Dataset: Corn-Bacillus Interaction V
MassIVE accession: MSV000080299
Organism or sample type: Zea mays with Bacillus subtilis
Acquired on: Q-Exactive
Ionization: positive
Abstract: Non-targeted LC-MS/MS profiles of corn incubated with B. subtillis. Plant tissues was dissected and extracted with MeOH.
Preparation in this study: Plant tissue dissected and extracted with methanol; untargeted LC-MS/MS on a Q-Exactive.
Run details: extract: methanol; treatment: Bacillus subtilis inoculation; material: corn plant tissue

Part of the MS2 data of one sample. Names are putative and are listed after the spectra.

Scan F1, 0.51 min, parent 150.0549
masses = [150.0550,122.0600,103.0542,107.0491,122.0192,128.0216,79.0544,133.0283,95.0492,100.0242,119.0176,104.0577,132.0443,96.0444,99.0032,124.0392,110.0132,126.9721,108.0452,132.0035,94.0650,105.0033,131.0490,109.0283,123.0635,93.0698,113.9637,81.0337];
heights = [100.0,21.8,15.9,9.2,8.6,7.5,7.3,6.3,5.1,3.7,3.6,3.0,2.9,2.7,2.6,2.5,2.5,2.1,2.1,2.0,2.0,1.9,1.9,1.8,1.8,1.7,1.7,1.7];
assignment = ["C8H8NO2+ precursor","C7H8NO+","","C7H7O+","","","C6H7+","C8H5O2+","C6H7O+","","","","C8H6NO+","C5H6NO+","","C6H6NO2+","","","C6H6NO+","","C6H8N+","","","C6H5O2+","","","","C5H5O+"]
Scan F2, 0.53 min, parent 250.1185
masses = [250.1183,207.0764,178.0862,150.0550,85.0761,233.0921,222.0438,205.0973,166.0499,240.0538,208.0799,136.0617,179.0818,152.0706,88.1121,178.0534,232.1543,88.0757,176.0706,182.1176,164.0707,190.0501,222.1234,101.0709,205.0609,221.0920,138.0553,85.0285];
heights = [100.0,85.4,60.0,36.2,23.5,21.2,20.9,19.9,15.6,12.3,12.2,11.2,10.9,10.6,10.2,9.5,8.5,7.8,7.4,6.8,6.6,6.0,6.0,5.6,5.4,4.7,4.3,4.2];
assignment = ["C12H16N3O3+ precursor","C10H11N2O3+","C10H12NO2+","C8H8NO2+","C4H9N2+","C12H13N2O3+","","C11H13N2O2+","C8H8NO3+","","","","C9H11N2O2+","C8H10NO2+","","","","C4H10NO+","C10H10NO2+","C10H16NO2+","C9H10NO2+","C10H8NO3+","C11H16N3O2+","C4H9N2O+","C10H9N2O3+","C11H13N2O3+","C7H8NO2+","C4H5O2+"]
Scan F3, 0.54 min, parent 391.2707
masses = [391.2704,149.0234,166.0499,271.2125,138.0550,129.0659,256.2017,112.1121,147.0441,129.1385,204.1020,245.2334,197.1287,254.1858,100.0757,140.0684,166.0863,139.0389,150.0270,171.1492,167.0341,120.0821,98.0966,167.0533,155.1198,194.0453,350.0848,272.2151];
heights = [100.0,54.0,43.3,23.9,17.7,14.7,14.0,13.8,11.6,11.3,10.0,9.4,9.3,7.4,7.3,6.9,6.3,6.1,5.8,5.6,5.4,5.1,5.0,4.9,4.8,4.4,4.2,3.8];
assignment = ["C21H35N4O3+ precursor","C8H5O3+","C8H8NO3+","C13H27N4O2+","C7H8NO2+","C5H9N2O2+","C13H26N3O2+","C7H14N+","C9H7O2+","C7H17N2+","C12H14NO2+","C12H29N4O+","C10H17N2O2+","C13H24N3O2+","C5H10NO+","C5H8N4O+•","C9H12NO2+","C7H7O3+","","C9H19N2O+","","","C6H12N+","","","","",""]
Scan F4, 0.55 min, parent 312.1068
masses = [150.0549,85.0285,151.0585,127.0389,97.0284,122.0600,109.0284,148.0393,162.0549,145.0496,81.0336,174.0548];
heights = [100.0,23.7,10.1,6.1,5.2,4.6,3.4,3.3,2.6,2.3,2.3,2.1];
assignment = ["C8H8NO2+","C4H5O2+","","C6H7O3+","C5H5O2+","C7H8NO+","","","","","",""]
Scan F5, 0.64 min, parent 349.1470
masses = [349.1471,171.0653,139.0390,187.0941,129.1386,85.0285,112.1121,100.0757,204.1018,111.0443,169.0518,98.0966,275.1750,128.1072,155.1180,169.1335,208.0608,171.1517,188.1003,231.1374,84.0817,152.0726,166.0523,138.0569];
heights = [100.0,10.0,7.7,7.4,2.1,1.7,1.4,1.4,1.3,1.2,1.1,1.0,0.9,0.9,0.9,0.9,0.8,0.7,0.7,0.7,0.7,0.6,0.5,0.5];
assignment = ["C13H26NaO9+ precursor","C8H11O4+","C7H7O3+","C7H16NaO4+","","C4H5O2+","","","","C6H7O2+","","","","","","","","","","","","","",""]
Scan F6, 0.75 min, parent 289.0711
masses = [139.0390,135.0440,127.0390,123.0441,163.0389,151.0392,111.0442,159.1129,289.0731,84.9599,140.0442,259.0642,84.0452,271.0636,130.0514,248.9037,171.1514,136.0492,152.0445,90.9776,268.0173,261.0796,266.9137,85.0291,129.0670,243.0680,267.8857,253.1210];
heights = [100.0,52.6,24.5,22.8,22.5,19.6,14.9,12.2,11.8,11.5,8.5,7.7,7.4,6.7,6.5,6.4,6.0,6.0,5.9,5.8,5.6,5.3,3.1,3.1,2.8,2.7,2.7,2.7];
assignment = ["C7H7O3+","C8H7O2+","C6H7O3+","C7H7O2+","C9H7O3+","C8H7O3+","C6H7O2+","","C15H13O6+ precursor","","","","","","","","","","","","","","","","","","",""]
Scan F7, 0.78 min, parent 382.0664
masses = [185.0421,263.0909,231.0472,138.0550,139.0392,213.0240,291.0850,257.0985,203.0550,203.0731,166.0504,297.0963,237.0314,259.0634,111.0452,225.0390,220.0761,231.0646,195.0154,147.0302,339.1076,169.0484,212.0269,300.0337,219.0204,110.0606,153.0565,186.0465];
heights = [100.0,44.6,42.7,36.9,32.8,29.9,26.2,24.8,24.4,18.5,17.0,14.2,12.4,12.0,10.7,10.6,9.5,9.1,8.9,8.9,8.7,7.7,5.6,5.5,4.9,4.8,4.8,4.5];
assignment = ["","C12H13N3O4+•","","C7H8NO2+","","","C14H14FN3OS+•","","","","","","C10H6FN2O4+","","C3H8FO3+","","","","","","","","","C15H10NO4S+","","","",""]
Scan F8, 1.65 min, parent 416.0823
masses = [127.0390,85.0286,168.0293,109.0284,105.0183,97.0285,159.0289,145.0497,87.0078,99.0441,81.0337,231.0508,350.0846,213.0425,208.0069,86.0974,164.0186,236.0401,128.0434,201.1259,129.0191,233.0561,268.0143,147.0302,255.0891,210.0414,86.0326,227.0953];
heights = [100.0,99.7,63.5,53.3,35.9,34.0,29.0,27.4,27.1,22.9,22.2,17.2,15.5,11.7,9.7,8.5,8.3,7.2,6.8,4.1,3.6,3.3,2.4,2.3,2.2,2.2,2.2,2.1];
assignment = ["C6H7O3+","C4H5O2+","C7H6NO4+","C6H5O2+","C3H5O4+","C5H5O2+","C6H7O5+","C6H9O4+","C3H3O3+","C5H7O2+","C5H5O+","C9H11O7+","","C12H7NO3+•","","C5H12N+","C4H6NO6+","C7H10NO8+","","","","","","","","","",""]

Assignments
F1 (150.0549): Ion formula C8H8NO2+; adduct and structure open.
F2 (250.1185): Ion formula probably C12H16N3O3+. (p = 0.56)
F3 (391.2707): Ion formula probably C21H35N4O3+.
F4 (312.1068): Ion formula probably C14H18NO7+. This ion alone may not settle the call. (p = 0.65)
F5 (349.1470): Likely formula C13H26O9 ([M+Na]+, ion C13H26NaO9+). Class: Organooxygen compounds. This ion alone may not settle the call. (p = 0.93)
F6 (289.0711): Likely formula C15H12O6 ([M+H]+, ion C15H13O6+).
Chance of each structure for C15H12O6 [M+H]+: 2-(2,6-dihydroxyphenyl)-5,7-dihydroxy-4H-chromen-3-one, O=C1Cc2c(O)cc(O)cc2OC1c1c(O)cccc1O: 10% | 2-(3,4-dihydroxyphenyl)-4H-chromene-3,5,7-triol, OC1=C(c2ccc(O)c(O)c2)Oc2cc(O)cc(O)c2C1: 5% | Oc1ccc2c(c1)OC1c3c(O)cc(O)cc3OC2C1O: 5% | none of these: 80%
F7 (382.0664): Level 4: C16H14F2N3O4S+.
F8 (416.0823): Ion formula probably C16H18NO12+. (p = 0.81)
